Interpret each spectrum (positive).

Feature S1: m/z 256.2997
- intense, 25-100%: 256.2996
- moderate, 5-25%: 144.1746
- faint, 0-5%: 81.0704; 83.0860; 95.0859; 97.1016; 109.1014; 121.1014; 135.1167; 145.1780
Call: Assigned ions: 144.1746 C9H22N+, 97.1016 C7H13+, 83.0860 C6H11+. Composition C17H38N+; not identified further. Class: Organonitrogen compounds. Eluted at 5.2 min.

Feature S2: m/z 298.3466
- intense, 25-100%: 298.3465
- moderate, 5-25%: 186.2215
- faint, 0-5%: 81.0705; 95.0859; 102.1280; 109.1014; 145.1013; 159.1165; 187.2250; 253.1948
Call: Fragments: 186.2215 C12H28N+, 102.1280 C6H16N+. Composition C20H44N+; not identified further. Eluted at 5.2 min.

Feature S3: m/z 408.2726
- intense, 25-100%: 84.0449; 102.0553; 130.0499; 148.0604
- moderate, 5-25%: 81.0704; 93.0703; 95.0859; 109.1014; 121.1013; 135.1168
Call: Fragments: 148.0604 C5H10NO4+, 130.0499 C5H8NO3+. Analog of FA 22:4 amide of glutamic acid; mass difference -54.0470, -C4H6. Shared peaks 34, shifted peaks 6. Likely C23H37NO5, observed as [M+H]+. Eluted at 5.2 min.

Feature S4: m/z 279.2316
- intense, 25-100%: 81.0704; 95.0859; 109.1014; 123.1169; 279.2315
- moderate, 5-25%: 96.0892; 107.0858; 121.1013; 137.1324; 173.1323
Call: Fragment formulas: 95.0859 C7H11+, 81.0704 C6H9+. [M+H]+ of FA 18:3, C18H30O2; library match, given at the level the spectrum supports. Belongs to fatty acid. Eluted at 5.2 min.

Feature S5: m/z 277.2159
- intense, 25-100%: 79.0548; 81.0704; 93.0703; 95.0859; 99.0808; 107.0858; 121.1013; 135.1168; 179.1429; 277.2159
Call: Peaks explained: 179.1429 C12H19O+, 107.0858 C8H11+, 93.0703 C7H9+, 81.0704 C6H9+. Composition C18H29O2+; not identified further. Eluted at 5.2 min.

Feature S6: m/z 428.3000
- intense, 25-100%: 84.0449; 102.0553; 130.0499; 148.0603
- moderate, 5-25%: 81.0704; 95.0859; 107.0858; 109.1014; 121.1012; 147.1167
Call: Peaks explained: 148.0603 C5H10NO4+, 130.0499 C5H8NO3+. C23H42NO6+; most likely C23H41NO6 as [M+H]+. No structure assigned. Class: Carboxylic acids and derivatives. Eluted at 5.3 min.

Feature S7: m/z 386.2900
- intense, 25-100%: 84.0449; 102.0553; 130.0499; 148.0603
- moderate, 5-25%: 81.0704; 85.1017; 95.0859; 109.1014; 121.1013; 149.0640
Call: Peaks explained: 148.0603 C5H10NO4+, 130.0499 C5H8NO3+, 84.0449 C4H6NO+. C21H39NO5, [M+H]+, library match (level 2). SMILES CCCCCCCCCCCCCCCC(=O)NC(CCC(=O)O)C(=O)O The spectrum does not place double bonds or branches. Eluted at 5.4 min.

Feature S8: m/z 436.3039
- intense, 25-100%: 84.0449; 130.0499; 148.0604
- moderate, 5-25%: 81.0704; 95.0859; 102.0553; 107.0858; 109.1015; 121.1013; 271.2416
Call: Fragments: 148.0604 C5H10NO4+, 130.0499 C5H8NO3+, 102.0553 C4H8NO2+, 95.0859 C7H11+, 84.0449 C4H6NO+, 81.0704 C6H9+. C25H42NO5+; most likely C25H41NO5 as [M+H]+. No structure assigned. Class: Carboxylic acids and derivatives. Eluted at 5.4 min.

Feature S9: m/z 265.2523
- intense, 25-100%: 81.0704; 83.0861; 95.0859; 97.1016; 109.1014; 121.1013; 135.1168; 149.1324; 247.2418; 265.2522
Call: Fragments: 247.2418 C18H31+, 109.1014 C8H13+, 97.1016 C7H13+, 95.0859 C7H11+, 83.0861 C6H11+, 81.0704 C6H9+. Composition C18H33O+; not identified further. Class: Fatty Acyls. Eluted at 5.4 min.

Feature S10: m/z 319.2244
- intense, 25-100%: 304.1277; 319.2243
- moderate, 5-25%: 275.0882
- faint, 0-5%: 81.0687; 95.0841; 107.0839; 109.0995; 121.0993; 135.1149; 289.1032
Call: Unknown. Eluted at 5.4 min.

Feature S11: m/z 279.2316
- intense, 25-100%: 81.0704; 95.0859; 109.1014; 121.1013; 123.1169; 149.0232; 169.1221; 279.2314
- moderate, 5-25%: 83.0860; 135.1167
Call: Main product ions: 95.0859 C7H11+, 81.0704 C6H9+. Composition C18H31O2+; not identified further. Eluted at 5.4 min.

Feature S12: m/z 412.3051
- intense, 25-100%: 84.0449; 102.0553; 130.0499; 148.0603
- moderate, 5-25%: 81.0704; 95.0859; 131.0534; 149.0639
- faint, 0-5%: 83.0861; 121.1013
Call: Fragment formulas: 148.0603 C5H10NO4+, 130.0499 C5H8NO3+, 102.0553 C4H8NO2+, 95.0859 C7H11+, 84.0449 C4H6NO+, 81.0704 C6H9+. Composition C23H42NO5+; not identified further. Class: Carboxylic acids and derivatives. Eluted at 5.4 min.

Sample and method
Organism listed for the study: Homo sapiens
Mass spectrometer: Q Exactive
Preparation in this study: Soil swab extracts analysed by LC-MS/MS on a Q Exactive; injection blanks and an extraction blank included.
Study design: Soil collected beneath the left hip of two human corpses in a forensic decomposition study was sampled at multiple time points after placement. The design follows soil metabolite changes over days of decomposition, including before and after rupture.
This injection: material: soil beneath corpse left hip; setting: pine forest; treatment: corpse decomposition; health: post rupture; time: 10 days since placement
Title: Soil from Forensics Body Decomposition Project
